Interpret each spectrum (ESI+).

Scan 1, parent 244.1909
55.055 121 C4H7+
67.054 245 C5H7+
69.070 197 C5H9+
81.070 528 C6H9+
83.086 407 C6H11+
93.070 203 C7H9+
95.086 369 C7H11+
97.065 173 C6H9O+
97.101 203 C7H13+
107.086 302 C8H11+
121.101 241 C9H13+
133.101 338 C10H13+
149.133 156 C11H17+ loss of C2H9NO3
163.148 552 C12H19+ loss of CH7NO3
173.132 319 C13H17+ loss of H9NO3
180.175 195 C12H22N+ loss of CH2O2 + H2O
181.159 327 C12H21O+ loss of CH5NO2
191.143 158 C13H19O+ loss of 2 H2O + NH3
209.154 636 C13H21O2+ loss of H2O + NH3
226.180 999 C13H24NO2+ loss of H2O
227.164 210 C13H23O3+ loss of NH3
244.191 325 precursor
-> The ion is C13H26NO3+. Estimated probability 1.00. Observed at 1177 s.
Possible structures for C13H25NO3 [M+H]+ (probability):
  13-amino-13-oxotridecanoic acid, NC(=O)CCCCCCCCCCCC(=O)O (in silico) 0.13
  not listed 0.87

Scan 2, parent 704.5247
86.096 100 C5H12N+
125.000 42 C2H6O4P+
184.073 999 C5H15NO4P+
185.077 102
-> [M+H]+ of PC 30:1, C38H74NO8P (rule-based lipid annotation). Observed at 1163 s.

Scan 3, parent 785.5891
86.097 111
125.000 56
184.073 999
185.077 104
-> Unknown. Observed at 1146 s.

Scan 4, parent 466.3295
57.070 69 C4H9+
69.070 44 C5H9+
84.081 108 C5H10N+
85.101 56 C6H13+
97.101 47 C7H13+
294.316 999 C20H40N+
312.326 559 C20H42NO+
448.319 499 C23H47NO5P+ loss of H2O
466.329 843 precursor
-> Likely formula C23H48NO6P ([M+H]+, ion C23H49NO6P+). Class: Glycerophospholipids. Estimated probability 0.96. Observed at 1134 s.

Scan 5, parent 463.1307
73.047 129
91.058 117 C4H11S+
149.045 112
167.056 178
223.064 644
225.043 502
227.022 89
281.052 159 C16H7F2N2O+
283.030 92
285.009 113
297.083 152
299.062 999 C16H9F2N2O2+
355.070 331 C19H10F3N2O2+
359.029 61
371.100 42
-> [M+H-2H2O]+ of C23H25F3N2O5S; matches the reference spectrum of CC1CN(c2ccc(OC(F)(F)F)cc2)CC(C)N1S(=O)(=O)c1cccc2c1CC(C(=O)O)C2. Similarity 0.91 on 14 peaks. Observed at 1108 s.

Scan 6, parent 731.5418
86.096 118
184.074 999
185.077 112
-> Unassigned. Observed at 1148 s.

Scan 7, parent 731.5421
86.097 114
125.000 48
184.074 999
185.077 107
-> Unknown. Observed at 1152 s.

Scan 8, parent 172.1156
57.070 999 C4H9+
59.991 376 CH2NS+
116.053 380 C5H10NS+ loss of C4H8
-> Likely formula C9H17NS ([M+H]+, ion C9H18NS+). Estimated probability 0.96. Observed at 1105 s.
Possible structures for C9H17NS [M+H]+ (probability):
  1-isothiocyanato-2,4,4-trimethylpentane, CC(CN=C=S)CC(C)(C)C 0.15
  CC(C)CCCCCN=C=S (in silico) 0.07
  1-isothiocyanatooctane, CCCCCCCCN=C=S 0.05
  not listed 0.73

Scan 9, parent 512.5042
56.943 35
57.070 32 C4H9+
70.065 24 C4H8N+
88.076 51 C4H10NO+
102.091 54 C5H12NO+
139.980 16
147.996 20
165.183 17
176.136 18
256.264 317 C16H34NO+
274.274 23 C16H36NO2+
283.263 364 C18H35O2+
512.505 999 precursor
-> The ion is C32H66NO3+. Estimated probability 0.99. Observed at 1140 s.

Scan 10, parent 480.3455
59.062 20
60.081 50 C3H10N+
86.097 237 C5H12N+
104.107 343 C5H14NO+
125.000 143 C2H6O4P+
169.926 21
181.026 85 C5H10O5P+
184.074 154 C5H15NO4P+
240.099 39 C8H19NO5P+
290.344 19
339.290 44 C21H39O3+
480.345 999 precursor
-> Likely formula C24H50NO6P ([M+H]+, ion C24H51NO6P+). Class: Glycerophospholipids. Estimated probability 0.96. Observed at 1101 s.

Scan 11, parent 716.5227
55.055 42 C4H7+
57.070 55 C4H9+
67.054 85 C5H7+
69.070 64 C5H9+
71.086 54 C5H11+
81.070 110 C6H9+
83.086 57 C6H11+
86.096 91 C5H12N+
93.070 49 C7H9+
95.086 105 C7H11+
109.101 48 C8H13+
121.101 51 C9H13+
135.117 50 C10H15+
184.074 979 C5H15NO4P+
575.505 999 C37H67O4+
575.610 45
-> The ion is C39H75NO8P+. Class: Glycerophospholipids. Estimated probability 1.00. Observed at 1186 s.

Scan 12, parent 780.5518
67.054 70 C5H7+
69.070 114 C5H9+
71.073 75
81.070 155 C6H9+
83.085 110 C6H11+
86.096 760 C5H12N+
93.070 79 C7H9+
95.085 140 C7H11+
97.101 53 C7H13+
109.101 60 C8H13+
121.101 93 C9H13+
125.000 77
135.117 67 C10H15+
136.881 50
146.982 999 C2H5NaO4P+
160.122 50
184.073 813
297.680 50
575.503 101 C37H67O4+
597.487 604
721.475 394
780.552 378 precursor
-> Likely formula C42H80NO8P ([M+Na]+, ion C42H80NNaO8P+). Estimated probability 0.96. Observed at 1163 s.

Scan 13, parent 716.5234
55.055 62 C4H7+
67.055 76 C5H7+
69.070 102 C5H9+
81.070 106 C6H9+
83.085 59 C6H11+
93.070 43 C7H9+
95.086 88 C7H11+
121.101 64 C9H13+
135.117 55 C10H15+
184.074 254 C5H15NO4P+
575.504 999 C37H67O4+
-> The ion is C39H75NO8P+. Class: Glycerophospholipids. Estimated probability 1.00. Observed at 1129 s.

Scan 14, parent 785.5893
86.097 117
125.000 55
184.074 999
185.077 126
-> Unknown. Observed at 1132 s.

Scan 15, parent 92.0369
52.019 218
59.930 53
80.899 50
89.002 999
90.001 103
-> No annotation. Observed at 1170 s.

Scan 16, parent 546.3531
86.097 157 C5H12N+
104.107 999 C5H14NO+
146.982 119 C2H5NaO4P+
341.305 72 C21H41O3+
487.280 580 C23H45NaO7P+ loss of C3H9N
546.353 466 precursor
-> Lipid LPC 18:0 (C26H54NO7P, [M+Na]+), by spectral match. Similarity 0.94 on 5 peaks. Observed at 1134 s.

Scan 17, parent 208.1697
52.954 50
67.054 151 C5H7+
79.054 54 C6H7+
81.070 397 C6H9+
83.085 51 C6H11+
84.959 48
93.070 167 C7H9+
95.086 345 C7H11+
99.080 51 C6H11O+
107.086 331 C8H11+
109.101 48 C8H13+ loss of C5H9NO
114.091 65 C6H12NO+ loss of C7H10
121.102 52 C9H13+ loss of C4H9NO
126.091 54 C7H12NO+ loss of C6H10
131.086 264 C10H11+ loss of C3H11NO
145.101 58 C11H13+ loss of C2H9NO
147.117 96 C11H15+ loss of C2H7NO
149.133 188 C11H17+ loss of C2H5NO
163.148 128 C12H19+ loss of CH3NO
173.133 999 C13H17+ loss of H2O + NH3
191.143 431 C13H19O+ loss of NH3
208.170 270 precursor
-> The ion is C13H22NO+. Estimated probability 0.99. Observed at 1178 s.

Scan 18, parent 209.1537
59.037 418
67.054 433 C5H7+
79.054 172 C6H7+
81.070 999 C6H9+
93.070 294 C7H9+
95.086 864 C7H11+
97.065 215 C6H9O+
107.086 338 C8H11+
109.101 152 C8H13+
111.080 139 C7H11O+ loss of C6H10O
114.091 292
121.101 141 C9H13+ loss of C4H8O2
131.086 320 C10H11+ loss of C3H10O2
147.117 128 C11H15+ loss of C2H6O2
149.096 150 C10H13O+ loss of C3H8O
149.133 219 C11H17+ loss of C2H4O2
163.149 135 C12H19+ loss of CH2O2
173.133 526 C13H17+ loss of 2 H2O
174.136 209
191.143 203 C13H19O+ loss of H2O
192.149 130
209.154 845 precursor
-> The ion is C13H21O2+. Estimated probability 1.00. Observed at 1178 s.

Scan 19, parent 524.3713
60.081 67 C3H10N+
86.096 190 C5H12N+
104.107 887 C5H14NO+
125.000 80 C2H6O4P+
184.073 999 C5H15NO4P+
506.361 171 C26H53NO6P+ loss of H2O
524.371 599 precursor
-> Lipid: LPC 18:0 (C26H54NO7P, [M+H]+). The spectrum gives chain length, not branching or attachment site. Observed at 1136 s.

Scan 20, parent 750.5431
57.034 249 C3H5O+
57.070 549 C4H9+
67.055 73 C5H7+
71.086 498 C5H11+
81.070 65 C6H9+
83.086 60 C6H11+
85.101 343 C6H13+
86.097 105 C5H12N+
91.055 80 C7H7+
93.070 57 C7H9+
105.070 68 C8H9+
121.101 60 C9H13+
184.073 469 C5H15NO4P+
185.077 92
186.079 71
303.918 72
364.262 117 C18H39NO4P+
387.290 287 C25H39O3+
515.403 55
590.989 54
592.128 52
609.525 999 C41H69O3+
-> The ion is C43H77NO7P+. Class: Glycerophospholipids. Estimated probability 0.96. Observed at 1173 s.

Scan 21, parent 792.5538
57.070 108 C4H9+
67.054 92 C5H7+
69.070 40 C5H9+
71.086 81 C5H11+
79.054 75 C6H7+
81.070 85 C6H9+
91.054 104 C7H7+
93.070 65 C7H9+
95.086 93 C7H11+
105.070 54 C8H9+
117.070 40 C9H9+
131.086 45 C10H11+
184.074 304 C5H15NO4P+
651.535 999 C43H71O4+
-> The ion is C45H79NO8P+. Class: Glycerophospholipids. Estimated probability 1.00. Observed at 1128 s.

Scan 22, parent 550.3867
60.081 66 C3H10N+
86.096 204 C5H12N+
104.107 856 C5H14NO+
125.000 83 C2H6O4P+
184.073 999 C5H15NO4P+
532.378 147 C28H55NO6P+ loss of H2O
550.387 577 precursor
-> LPC 20:1, C28H56NO7P, [M+H]+; lysophosphatidylcholine by its class-specific fragments. Observed at 1158 s.

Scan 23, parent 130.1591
53.029 26
57.070 170 C4H9+ loss of C4H11N
74.097 215 C4H12N+ loss of C4H8
130.159 999 precursor
-> The ion is C8H20N+. Class: Organonitrogen compounds. Estimated probability 1.00. Observed at 1124 s.

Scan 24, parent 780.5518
55.055 79 C4H7+
57.070 104 C4H9+
67.054 120 C5H7+
69.070 154 C5H9+
81.070 138 C6H9+
83.086 81 C6H11+
86.096 820 C5H12N+
95.085 162 C7H11+
97.101 66 C7H13+
146.982 999 C2H5NaO4P+
167.117 66
184.074 888
202.973 54 C6H4O6P+
227.872 50
248.935 54
270.949 62
575.502 162 C35H68NaO4+
597.486 678
606.703 60
685.837 69
721.478 390 C39H71NaO8P+ loss of C3H9N
780.557 352 precursor
-> Likely formula C42H80NO8P ([M+Na]+, ion C42H80NNaO8P+). Class: Glycerophospholipids. Estimated probability 0.97. Observed at 1130 s.

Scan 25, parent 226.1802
67.054 243 C5H7+
69.070 74 C5H9+
79.054 120 C6H7+
81.070 681 C6H9+
83.086 140 C6H11+
91.054 81 C7H7+
93.070 284 C7H9+
95.086 596 C7H11+
97.065 98 C6H9O+
107.086 414 C8H11+
109.101 107 C8H13+
111.080 76 C7H11O+
121.101 155 C9H13+
131.086 336 C10H11+ loss of C3H13NO2
147.117 149 C11H15+ loss of C2H9NO2
149.133 189 C11H17+ loss of C2H7NO2
163.148 308 C12H19+ loss of CH5NO2
173.133 999 C13H17+ loss of 2 H2O + NH3
191.143 290 C13H19O+ loss of H2O + NH3
208.170 101 C13H22NO+ loss of H2O
209.154 333 C13H21O2+ loss of NH3
226.180 500 precursor
-> The ion is C13H24NO2+. Estimated probability 1.00. Observed at 1177 s.

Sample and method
Instrument: Q Exactive HF
Preparation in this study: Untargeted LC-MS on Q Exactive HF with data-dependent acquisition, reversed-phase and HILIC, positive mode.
Study design: Study of how the MYC co-factor Host Cell Factor-1 contributes to MYC-driven gene expression in a B cell lymphoma model using loss and gain of function.
This injection: method: reversed-phase LC, positive mode, DDA; run type: pooled QC
Project: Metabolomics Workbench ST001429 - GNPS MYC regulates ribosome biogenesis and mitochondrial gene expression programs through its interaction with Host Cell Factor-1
